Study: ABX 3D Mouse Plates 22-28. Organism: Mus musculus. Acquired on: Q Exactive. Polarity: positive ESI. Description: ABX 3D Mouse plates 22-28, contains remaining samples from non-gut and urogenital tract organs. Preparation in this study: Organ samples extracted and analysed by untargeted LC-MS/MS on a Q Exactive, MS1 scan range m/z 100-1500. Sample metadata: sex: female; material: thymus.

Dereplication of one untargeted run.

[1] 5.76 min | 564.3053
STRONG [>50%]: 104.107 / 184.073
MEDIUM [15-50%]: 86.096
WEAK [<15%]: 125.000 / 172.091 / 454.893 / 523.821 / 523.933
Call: Composition C28H48NNaO7P+; not identified further. Class: Glycerophospholipids.
Peaks: m/z 104.107 C5H14NO+; m/z 86.096 C5H12N+

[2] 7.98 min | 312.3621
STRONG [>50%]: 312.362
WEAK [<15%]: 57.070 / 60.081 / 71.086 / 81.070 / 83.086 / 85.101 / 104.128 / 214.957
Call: Ion formula probably C21H46N+.
Peaks: m/z 312.362 C21H46N+ precursor; m/z 85.101 C6H13+; m/z 83.086 C6H11+; m/z 71.086 C5H11+; m/z 60.081 C3H10N+; m/z 57.070 C4H9+

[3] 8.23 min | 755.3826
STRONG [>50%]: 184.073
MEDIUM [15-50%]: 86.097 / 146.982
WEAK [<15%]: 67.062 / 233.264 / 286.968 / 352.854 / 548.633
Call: Unassigned.

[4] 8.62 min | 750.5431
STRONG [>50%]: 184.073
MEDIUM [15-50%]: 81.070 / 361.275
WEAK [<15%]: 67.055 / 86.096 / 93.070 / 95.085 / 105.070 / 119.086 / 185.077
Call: Ion formula probably C43H77NO7P+. Class: Glycerophospholipids.
Peaks: m/z 361.275 C23H37O3+; m/z 184.073 C5H15NO4P+; m/z 119.086 C9H11+; m/z 105.070 C8H9+; m/z 95.085 C7H11+; m/z 93.070 C7H9+; m/z 86.096 C5H12N+; m/z 81.070 C6H9+; m/z 67.055 C5H7+

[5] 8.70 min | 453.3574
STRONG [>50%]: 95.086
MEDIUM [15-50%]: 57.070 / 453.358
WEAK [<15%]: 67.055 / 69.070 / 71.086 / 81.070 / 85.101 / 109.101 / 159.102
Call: Ion formula probably C27H49O5+.
Peaks: m/z 453.358 C27H49O5+ precursor; m/z 159.102 C8H15O3+; m/z 109.101 C8H13+; m/z 95.086 C7H11+; m/z 85.101 C6H13+; m/z 81.070 C6H9+; m/z 71.086 C5H11+; m/z 69.070 C5H9+; m/z 67.055 C5H7+; m/z 57.070 C4H9+

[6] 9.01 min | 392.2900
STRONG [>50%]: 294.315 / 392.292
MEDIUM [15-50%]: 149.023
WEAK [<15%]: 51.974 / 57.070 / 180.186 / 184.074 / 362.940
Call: Composition C20H43NO4P+; not identified further. Class: Organic phosphoric acids and derivatives.
Peaks: m/z 392.292 C20H43NO4P+ precursor; m/z 294.315 C20H40N+; m/z 184.074 C5H15NO4P+; m/z 57.070 C4H9+

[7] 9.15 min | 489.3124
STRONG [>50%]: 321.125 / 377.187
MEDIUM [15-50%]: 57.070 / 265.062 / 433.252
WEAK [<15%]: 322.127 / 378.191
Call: Likely formula C29H45O4P ([M+H]+, ion C29H46O4P+). Class: Organic phosphoric acids and derivatives.
Peaks: m/z 433.252 C25H38O4P+; m/z 377.187 C21H30O4P+; m/z 321.125 C17H22O4P+; m/z 265.062 C13H14O4P+; m/z 57.070 C4H9+
Structure candidates for C29H45O4P [M+H]+, most likely first: bis(2,4-ditert-butylphenyl) methyl phosphate, COP(=O)(Oc1ccc(C(C)(C)C)cc1C(C)(C)C)Oc1ccc(C(C)(C)C)cc1C(C)(C)C 0.30; Cc1cc(C(C)(C)C)c(OP(=O)(O)Oc2ccc(C(C)(C)C)cc2C(C)(C)C)c(C(C)(C)C)c1 (in silico) 0.08; something else 0.62

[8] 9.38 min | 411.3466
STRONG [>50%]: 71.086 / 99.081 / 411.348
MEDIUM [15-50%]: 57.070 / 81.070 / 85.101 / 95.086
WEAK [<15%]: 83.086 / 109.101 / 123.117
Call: Likely formula C25H48O5 ([M+H-H2O]+, ion C25H47O4+). Class: Glycerolipids.
Peaks: m/z 411.348 C25H47O4+ precursor; m/z 123.117 C9H15+; m/z 109.101 C8H13+; m/z 99.081 C6H11O+; m/z 95.086 C7H11+; m/z 85.101 C6H13+; m/z 83.086 C6H11+; m/z 81.070 C6H9+; m/z 71.086 C5H11+; m/z 57.070 C4H9+

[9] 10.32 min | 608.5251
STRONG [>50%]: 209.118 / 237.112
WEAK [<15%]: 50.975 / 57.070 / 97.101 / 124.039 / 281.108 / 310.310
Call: Formula only (level 4): ion C37H70NO5+; adduct uncertain.
Peaks: m/z 310.310 C20H40NO+; m/z 237.112 C13H17O4+; m/z 209.118 C12H17O3+; m/z 97.101 C7H13+; m/z 57.070 C4H9+

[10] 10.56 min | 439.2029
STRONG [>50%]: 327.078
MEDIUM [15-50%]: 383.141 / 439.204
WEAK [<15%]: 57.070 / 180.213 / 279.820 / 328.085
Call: Likely formula C26H31O4P ([M+H]+, ion C26H32O4P+).
Peaks: m/z 439.204 C26H32O4P+ precursor; m/z 383.141 C22H24O4P+; m/z 327.078 C18H16O4P+; m/z 57.070 C4H9+
Structure candidates for C26H31O4P [M+H]+, most likely first: bis(4-tert-butylphenyl) phenyl phosphate, CC(C)(C)c1ccc(OP(=O)(Oc2ccccc2)Oc2ccc(C(C)(C)C)cc2)cc1 0.16; bis(2-tert-butylphenyl) phenyl phosphate, CC(C)(C)c1ccccc1OP(=O)(Oc1ccccc1)Oc1ccccc1C(C)(C)C 0.15; (2,4-ditert-butylphenyl) diphenyl phosphate, CC(C)(C)c1ccc(OP(=O)(Oc2ccccc2)Oc2ccccc2)c(C(C)(C)C)c1 0.05; bis(3-tert-butylphenyl) phenyl phosphate, CC(C)(C)c1cccc(OP(=O)(Oc2ccccc2)Oc2cccc(C(C)(C)C)c2)c1 0.03; something else 0.61
